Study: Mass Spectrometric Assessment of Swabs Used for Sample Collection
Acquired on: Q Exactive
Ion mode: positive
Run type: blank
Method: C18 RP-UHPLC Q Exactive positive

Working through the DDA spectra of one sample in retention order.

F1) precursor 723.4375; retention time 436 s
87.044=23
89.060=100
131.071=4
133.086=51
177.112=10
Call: Main product ions: 131.071 C6H11O3+, 89.060 C4H9O2+, 87.044 C4H7O2+. HO-PEG16-OH, OCCOCCOCCOCCOCCOCCOCCOCCOCCOCCOCCOCCOCCOCCOCCOCCO or a close isomer (C32H66O17, [M+H]+).
Possible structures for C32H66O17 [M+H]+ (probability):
- HO-PEG16-OH, OCCOCCOCCOCCOCCOCCOCCOCCOCCOCCOCCOCCOCCOCCOCCOCCO (0.47)
- something else (0.53)

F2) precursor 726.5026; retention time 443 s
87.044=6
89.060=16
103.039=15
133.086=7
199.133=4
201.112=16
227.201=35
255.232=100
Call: Ion C36H72NO13+, likely [M+NH4]+ of C36H68O13; structure open.

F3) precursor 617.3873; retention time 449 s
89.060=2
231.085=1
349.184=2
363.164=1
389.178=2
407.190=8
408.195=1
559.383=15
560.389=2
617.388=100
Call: Peaks explained: 407.190 C16H32NaO10+, 89.060 C4H9O2+. Ion C30H58NaO11+, likely [M+Na]+ of C30H58O11; structure open.
Possible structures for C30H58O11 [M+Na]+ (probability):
- CCCCCCCCCCCCCC(=O)OCCOCCOCCOCCOCCOCCOCCOCC(=O)O (in silico) (0.22)
- something else (0.78)

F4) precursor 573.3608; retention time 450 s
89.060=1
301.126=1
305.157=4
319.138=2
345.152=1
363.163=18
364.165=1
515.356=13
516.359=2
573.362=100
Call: Fragments: 515.356 C26H52NaO8+, 363.163 C14H28NaO9+, 345.152 C14H26NaO8+, 305.157 C12H26NaO7+, 301.126 C12H22NaO7+, 89.060 C4H9O2+. Ion C28H54NaO10+, likely [M+Na]+ of C28H54O10; structure open.
Possible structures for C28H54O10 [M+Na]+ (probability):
- CCCCCCCCCCCCCC(=O)OCCOCCOCCOCCOCCOCCOCC(=O)O (in silico) (0.22)
- something else (0.78)

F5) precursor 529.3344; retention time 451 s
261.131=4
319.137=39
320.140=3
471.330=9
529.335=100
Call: Ion C26H50NaO9+, likely [M+Na]+ of C26H50O9; structure open.
Possible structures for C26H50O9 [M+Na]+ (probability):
- CCCCCCCCCCCCCC(=O)OCCOCCOCCOCCOCCOCC(=O)O (in silico) (0.21)
- something else (0.79)

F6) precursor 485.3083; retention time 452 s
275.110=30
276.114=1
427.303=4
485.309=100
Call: Fragments: 427.303 C22H44NaO6+, 275.110 C10H20NaO7+. Ion C24H46NaO8+, likely [M+Na]+ of C24H46O8; structure open.
Possible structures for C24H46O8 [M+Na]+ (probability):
- CCCCCCCCCCCCCC(=O)OCCOCCOCCOCCOCC(=O)O (in silico) (0.21)
- something else (0.79)

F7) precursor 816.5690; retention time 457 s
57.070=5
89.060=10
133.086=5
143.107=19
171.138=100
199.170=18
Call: Ion C40H82NO15+, likely [M+NH4]+ of C40H78O15; structure open.
Possible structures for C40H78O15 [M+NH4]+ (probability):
- CCCCCCCC(=O)OCCOCCOCCOCCOCCOCCOCCOCCOCCOCCOCCOCCOC(=O)CCCCCCC (0.43)
- CCCCCCCCCC(=O)OCCOCCOCCOCCOCCOCCOCCOCCOCCOCCOCCOCCOC(=O)CCCCC (0.12)
- CCCCC(CC)C(=O)OCCOCCOCCOCCOCCOCCOCCOCCOCCOCCOCCOCCOC(=O)C(CC)CCCC (0.11)
- CCCCCCCC(=O)OCCOCCOCCOCCOCCOCCOCCOCCOCCOCCOCCOCCOC(=O)C(CC)CCCC (0.09)
- something else (0.25)

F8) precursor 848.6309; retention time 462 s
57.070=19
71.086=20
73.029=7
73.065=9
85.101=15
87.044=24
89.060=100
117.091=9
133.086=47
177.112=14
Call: Assigned ions: 89.060 C4H9O2+, 87.044 C4H7O2+, 71.086 C5H11+. Ion C42H90NO15+, likely [M+NH4]+ of C42H86O15; structure open.
Possible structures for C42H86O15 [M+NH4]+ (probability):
- CCCCCCCCCCCCCCOCCOCCOCCOCCOCCOCCOCCOCCOCCOCCOCCOCCOCCOCCO (0.30)
- something else (0.70)

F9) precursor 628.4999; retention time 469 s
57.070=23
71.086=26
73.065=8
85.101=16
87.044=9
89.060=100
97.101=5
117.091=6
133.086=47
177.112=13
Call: Fragments: 89.060 C4H9O2+, 85.101 C6H13+, 71.086 C5H11+, 57.070 C4H9+. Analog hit: Polidocanol | CCCCCCCCCCCCOCCOCCOCCOCCOCCOCCOCCOCCOCCO | [M+NH4]+ | delta +28.0313 | +C2H4. That gives C32H66O10 ([M+NH4]+). Probably C2H4 more (chain two carbons longer, or two methyls); the site is not known.

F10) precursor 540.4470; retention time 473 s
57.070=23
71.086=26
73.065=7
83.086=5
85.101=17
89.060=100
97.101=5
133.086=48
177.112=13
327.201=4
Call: Fragments: 85.101 C6H13+, 71.086 C5H11+, 57.070 C4H9+. Ion C28H62NO8+, likely [M+NH4]+ of C28H58O8; structure open.
Possible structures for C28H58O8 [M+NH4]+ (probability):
- CCCCCCCCCCCCCCOCCOCCOCCOCCOCCOCCOCCO (0.48)
- something else (0.52)

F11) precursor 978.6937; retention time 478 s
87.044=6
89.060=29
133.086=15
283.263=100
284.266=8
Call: Fragment formulas: 283.263 C18H35O2+, 89.060 C4H9O2+, 87.044 C4H7O2+. Ion C48H100NO18+, likely [M+NH4]+ of C48H96O18; structure open.
Possible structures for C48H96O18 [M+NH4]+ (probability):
- CCCCCCCCCCCCCCCC(=O)OCCOCCOCCOCCOCCOCCOCCOCCOCCOCCOCCOCCOCCOCCOCCOCCO (in silico) (0.22)
- something else (0.78)

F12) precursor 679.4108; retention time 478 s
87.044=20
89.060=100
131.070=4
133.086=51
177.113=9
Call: Fragment formulas: 89.060 C4H9O2+, 87.044 C4H7O2+. Ion C30H63O16+, likely [M+H]+ of C30H62O16; structure open.
Possible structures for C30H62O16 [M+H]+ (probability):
- HO-PEG15-OH, OCCOCCOCCOCCOCCOCCOCCOCCOCCOCCOCCOCCOCCOCCOCCO (0.30)
- something else (0.70)

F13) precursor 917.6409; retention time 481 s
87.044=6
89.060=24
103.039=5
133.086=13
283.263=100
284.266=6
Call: Ion formula C46H93O17+; adduct and structure open. Another ion of the same compound would help confirm this.

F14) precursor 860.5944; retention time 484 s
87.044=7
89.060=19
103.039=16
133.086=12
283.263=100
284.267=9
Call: Assigned ions: 283.263 C18H35O2+, 89.060 C4H9O2+. Ion C42H86NO16+, likely [M+NH4]+ of C42H82O16; structure open.
Possible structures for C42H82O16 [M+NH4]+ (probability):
- CCCCCCCCCCCCCCCC(=O)OCCOCCOCCOCCOCCOCCOCCOCCOCCOCCOCCOCCOCC(=O)O (0.30)
- something else (0.70)

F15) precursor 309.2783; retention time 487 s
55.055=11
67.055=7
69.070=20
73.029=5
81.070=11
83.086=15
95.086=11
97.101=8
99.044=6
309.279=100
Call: Fragment formulas: 83.086 C6H11+, 69.070 C5H9+, 55.055 C4H7+. Ion formula C20H37O2+; adduct and structure open.

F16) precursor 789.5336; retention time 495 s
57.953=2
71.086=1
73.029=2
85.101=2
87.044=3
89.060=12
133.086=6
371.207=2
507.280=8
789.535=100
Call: Ion C40H78NaO13+, likely [M+Na]+ of C40H78O13; structure open. Another ion of the same compound would help confirm this.

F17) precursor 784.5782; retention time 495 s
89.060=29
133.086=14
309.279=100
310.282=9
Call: Fragment formulas: 309.279 C20H37O2+, 89.060 C4H9O2+. Ion C40H82NO13+, likely [M+NH4]+ of C40H78O13; structure open.
Possible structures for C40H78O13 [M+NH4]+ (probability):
- CCCCCCCCC=CCCCCCCCC(=O)OCCOCCOCCOCCOCCOCCOCCOCCOCCOCCOCCO (in silico) (0.20)
- something else (0.80)

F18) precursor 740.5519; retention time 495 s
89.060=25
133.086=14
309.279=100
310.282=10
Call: Peaks explained: 309.279 C20H37O2+, 89.060 C4H9O2+. Ion C38H78NO12+, likely [M+NH4]+ of C38H74O12; structure open.
Possible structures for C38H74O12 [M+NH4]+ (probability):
- CCCCCCCCC=CCCCCCCCC(=O)OCCOCCOCCOCCOCCOCCOCCOCCOCCOCCO (in silico) (0.22)
- something else (0.78)

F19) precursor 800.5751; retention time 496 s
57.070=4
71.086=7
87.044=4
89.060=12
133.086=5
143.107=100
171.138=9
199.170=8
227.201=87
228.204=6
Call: Fragments: 227.201 C14H27O2+, 143.107 C8H15O2+, 89.060 C4H9O2+. Ion C40H82NO14+, likely [M+NH4]+ of C40H78O14; structure open.
Possible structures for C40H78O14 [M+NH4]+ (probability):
- CCCCCCCCCCCC(=O)OCCOCCOCCOCCOCCOCCOCCOCCOCCOCCOCCOC(=O)CCCCC (0.43)
- CCCCCCCCCC(=O)OCCOCCOCCOCCOCCOCCOCCOCCOCCOCCOCCOC(=O)CCCCCCC (0.05)
- CCCCCCCCCC(=O)OCCOCCOCCOCCOCCOCCOCCOCCOCCOCCOCCOC(=O)C(CC)CCCC (0.05)
- something else (0.47)

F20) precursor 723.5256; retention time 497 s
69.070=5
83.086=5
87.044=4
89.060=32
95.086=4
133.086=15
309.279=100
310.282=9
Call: Fragment formulas: 309.279 C20H37O2+, 89.060 C4H9O2+, 83.086 C6H11+, 69.070 C5H9+. Ion formula C38H75O12+; adduct and structure open.

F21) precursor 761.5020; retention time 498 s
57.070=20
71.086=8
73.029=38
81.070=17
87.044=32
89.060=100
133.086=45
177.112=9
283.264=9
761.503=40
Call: Ion C38H74NaO13+, likely [M+Na]+ of C38H74O13; structure open. Another ion of the same compound would help confirm this.

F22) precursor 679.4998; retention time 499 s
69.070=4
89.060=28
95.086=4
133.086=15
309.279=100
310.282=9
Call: Main product ions: 309.279 C20H37O2+, 89.060 C4H9O2+, 69.070 C5H9+. Ion formula C36H71O11+; adduct and structure open.

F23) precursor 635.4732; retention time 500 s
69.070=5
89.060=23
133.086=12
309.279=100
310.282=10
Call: Fragments: 309.279 C20H37O2+, 69.070 C5H9+. Ion formula C34H67O10+; adduct and structure open.

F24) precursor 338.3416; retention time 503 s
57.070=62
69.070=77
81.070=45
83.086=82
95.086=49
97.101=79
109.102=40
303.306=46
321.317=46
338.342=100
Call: Main product ions: 97.101 C7H13+, 83.086 C6H11+, 69.070 C5H9+, 57.070 C4H9+. FA 22:1 amide, C22H43NO, [M+H]+ (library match).

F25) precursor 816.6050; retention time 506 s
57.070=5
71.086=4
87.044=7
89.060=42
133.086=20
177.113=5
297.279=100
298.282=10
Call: Assigned ions: 297.279 C19H37O2+, 89.060 C4H9O2+, 87.044 C4H7O2+, 57.070 C4H9+. Ion C41H86NO14+, likely [M+NH4]+ of C41H82O14; structure open.
Possible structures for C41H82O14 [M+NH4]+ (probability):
- CCCCCCCCCCCCCCCCC(=O)OCCOCCOCCOCCOCCOCCOCCOCCOCCOCCOCCOCCO (in silico) (0.19)
- something else (0.81)

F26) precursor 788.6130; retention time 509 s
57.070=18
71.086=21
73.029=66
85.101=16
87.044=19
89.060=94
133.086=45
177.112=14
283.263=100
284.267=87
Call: Peaks explained: 283.263 C18H35O2+, 89.060 C4H9O2+, 87.044 C4H7O2+, 73.029 C3H5O2+, 71.086 C5H11+, 57.070 C4H9+. Ion C40H86NO13+, likely [M+NH4]+ of C40H82O13; structure open. Class: Organooxygen compounds.
Possible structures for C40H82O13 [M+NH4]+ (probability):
- CCCCCCCCCCCCCCCCOCCOCCOCCOCCOCCOCCOCCOCCOCCOCCOCCOCCO (0.30)
- something else (0.70)

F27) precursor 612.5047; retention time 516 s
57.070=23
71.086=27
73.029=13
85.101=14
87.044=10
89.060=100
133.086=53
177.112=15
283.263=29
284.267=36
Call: Assigned ions: 283.263 C18H35O2+, 87.044 C4H7O2+, 85.101 C6H13+, 73.029 C3H5O2+, 71.086 C5H11+, 57.070 C4H9+. Ion C32H70NO9+, likely [M+NH4]+ of C32H66O9; structure open.
Possible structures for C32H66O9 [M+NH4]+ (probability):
- CCCCCCCCCCCCCCCCOCCOCCOCCOCCOCCOCCOCCOCCO (0.43)
- something else (0.57)

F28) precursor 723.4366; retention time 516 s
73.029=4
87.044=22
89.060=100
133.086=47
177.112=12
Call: Main product ions: 89.060 C4H9O2+, 87.044 C4H7O2+. HO-PEG16-OH, OCCOCCOCCOCCOCCOCCOCCOCCOCCOCCOCCOCCOCCOCCOCCOCCO or a close isomer (C32H66O17, [M+H]+).
Possible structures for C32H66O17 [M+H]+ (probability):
- HO-PEG16-OH, OCCOCCOCCOCCOCCOCCOCCOCCOCCOCCOCCOCCOCCOCCOCCOCCO (0.47)
- something else (0.53)

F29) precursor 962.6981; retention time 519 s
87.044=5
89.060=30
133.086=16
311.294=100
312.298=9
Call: Ion C48H100NO17+, likely [M+NH4]+ of C48H96O17; structure open.
Possible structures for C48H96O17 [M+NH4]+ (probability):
- CCCCCCCCCCCCCCCCCC(=O)OCCOCCOCCOCCOCCOCCOCCOCCOCCOCCOCCOCCOCCOCCOCCO (in silico) (0.20)
- something else (0.80)

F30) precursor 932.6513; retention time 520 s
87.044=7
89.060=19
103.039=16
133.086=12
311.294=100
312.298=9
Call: Fragments: 311.294 C20H39O2+, 103.039 C4H7O3+, 89.060 C4H9O2+. Ion C46H94NO17+, likely [M+NH4]+ of C46H90O17; structure open. Class: Carboxylic acids and derivatives.
Possible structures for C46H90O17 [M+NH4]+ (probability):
- CCCCCCCCCCCCCCCCCC(=O)OCCOCCOCCOCCOCCOCCOCCOCCOCCOCCOCCOCCOCCOCC(=O)O (in silico) (0.19)
- something else (0.81)

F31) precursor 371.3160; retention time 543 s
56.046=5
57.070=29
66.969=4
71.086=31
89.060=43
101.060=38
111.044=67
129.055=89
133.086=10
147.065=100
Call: Peaks explained: 147.065 C6H11O4+, 129.055 C6H9O3+, 111.044 C6H7O2+. Tentative: Di(2-ethylhexyl) adipate (C22H42O4, [M+H]+), CCCCC(CC)COC(=O)CCCCC(=O)OCC(CC)CCCC, or a close isomer.

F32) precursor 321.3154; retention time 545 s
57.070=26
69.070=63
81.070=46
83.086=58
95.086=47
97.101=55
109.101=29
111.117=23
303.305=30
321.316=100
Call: Fragment formulas: 83.086 C6H11+, 69.070 C5H9+. Ion formula C22H41O+; adduct and structure open.

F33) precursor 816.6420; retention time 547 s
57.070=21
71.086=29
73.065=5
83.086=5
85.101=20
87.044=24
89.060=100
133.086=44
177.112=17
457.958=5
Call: Assigned ions: 89.060 C4H9O2+, 71.086 C5H11+. Ion C42H90NO13+, likely [M+NH4]+ of C42H86O13; structure open.
Possible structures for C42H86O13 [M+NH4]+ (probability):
- CCCCCCCCCCCCCCCCCCOCCOCCOCCOCCOCCOCCOCCOCCOCCOCCOCCOCCO (0.49)
- something else (0.51)

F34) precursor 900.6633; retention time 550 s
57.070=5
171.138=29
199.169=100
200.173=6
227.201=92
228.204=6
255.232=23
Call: Peaks explained: 227.201 C14H27O2+, 199.169 C12H23O2+. Ion C46H94NO15+, likely [M+NH4]+ of C46H90O15; structure open.
Possible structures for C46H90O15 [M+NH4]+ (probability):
- CCCCCCCCCCCC(=O)OCCOCCOCCOCCOCCOCCOCCOCCOCCOCCOCCOCCOC(=O)CCCCCCCCC (0.48)
- CCCCCCCCCCCCCC(=O)OCCOCCOCCOCCOCCOCCOCCOCCOCCOCCOCCOCCOC(=O)CCCCCCC (in silico) (0.08)
- something else (0.44)

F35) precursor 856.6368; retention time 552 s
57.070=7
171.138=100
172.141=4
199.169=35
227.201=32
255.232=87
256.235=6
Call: Fragment formulas: 255.232 C16H31O2+, 227.201 C14H27O2+, 199.169 C12H23O2+, 171.138 C10H19O2+, 57.070 C4H9+. Ion C44H90NO14+, likely [M+NH4]+ of C44H86O14; structure open.
Possible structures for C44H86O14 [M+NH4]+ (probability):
- CCCCCCCCCCCC(=O)OCCOCCOCCOCCOCCOCCOCCOCCOCCOCCOCCOC(=O)CCCCCCCCC (0.25)
- CCCCCCCCCCCCCC(=O)OCCOCCOCCOCCOCCOCCOCCOCCOCCOCCOCCOC(=O)CCCCCCC (in silico) (0.16)
- something else (0.59)

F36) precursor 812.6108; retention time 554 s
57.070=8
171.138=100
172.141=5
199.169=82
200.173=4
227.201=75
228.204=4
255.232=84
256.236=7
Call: Fragments: 255.232 C16H31O2+, 227.201 C14H27O2+, 199.169 C12H23O2+, 171.138 C10H19O2+. Ion C42H86NO13+, likely [M+NH4]+ of C42H82O13; structure open.
Possible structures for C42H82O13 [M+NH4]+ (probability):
- CCCCCCCCCCCC(=O)OCCOCCOCCOCCOCCOCCOCCOCCOCCOCCOC(=O)CCCCCCCCC (0.32)
- CCCCCCCCCCCCCC(=O)OCCOCCOCCOCCOCCOCCOCCOCCOCCOCCOC(=O)CCCCCCC (in silico) (0.09)
- something else (0.59)

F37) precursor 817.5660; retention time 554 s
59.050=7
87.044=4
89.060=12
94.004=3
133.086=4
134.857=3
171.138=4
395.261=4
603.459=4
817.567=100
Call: Ion C42H82NaO13+, likely [M+Na]+ of C42H82O13; structure open. Another ion of the same compound would help confirm this.

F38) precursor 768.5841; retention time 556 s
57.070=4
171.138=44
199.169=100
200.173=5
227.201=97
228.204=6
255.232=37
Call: Peaks explained: 255.232 C16H31O2+, 227.201 C14H27O2+, 199.169 C12H23O2+, 171.138 C10H19O2+, 57.070 C4H9+. Ion C40H82NO12+, likely [M+NH4]+ of C40H78O12; structure open. Class: Glycerolipids.
Possible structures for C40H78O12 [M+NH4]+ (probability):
- CCCCCCCCCCCC(=O)OCCOCCOCCOCCOCCOCCOCCOCCOCCOC(=O)CCCCCCCCC (0.44)
- CCCCCCCCCCCCCC(=O)OCCOCCOCCOCCOCCOCCOCCOCCOCCOC(=O)CCCCCCC (in silico) (0.08)
- something else (0.48)

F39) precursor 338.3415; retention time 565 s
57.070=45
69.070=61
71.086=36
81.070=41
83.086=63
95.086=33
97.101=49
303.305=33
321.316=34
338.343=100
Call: Peaks explained: 97.101 C7H13+, 83.086 C6H11+, 81.070 C6H9+, 71.086 C5H11+, 69.070 C5H9+, 57.070 C4H9+. Lipid FA 22:1 amide (C22H43NO, [M+H]+), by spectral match.
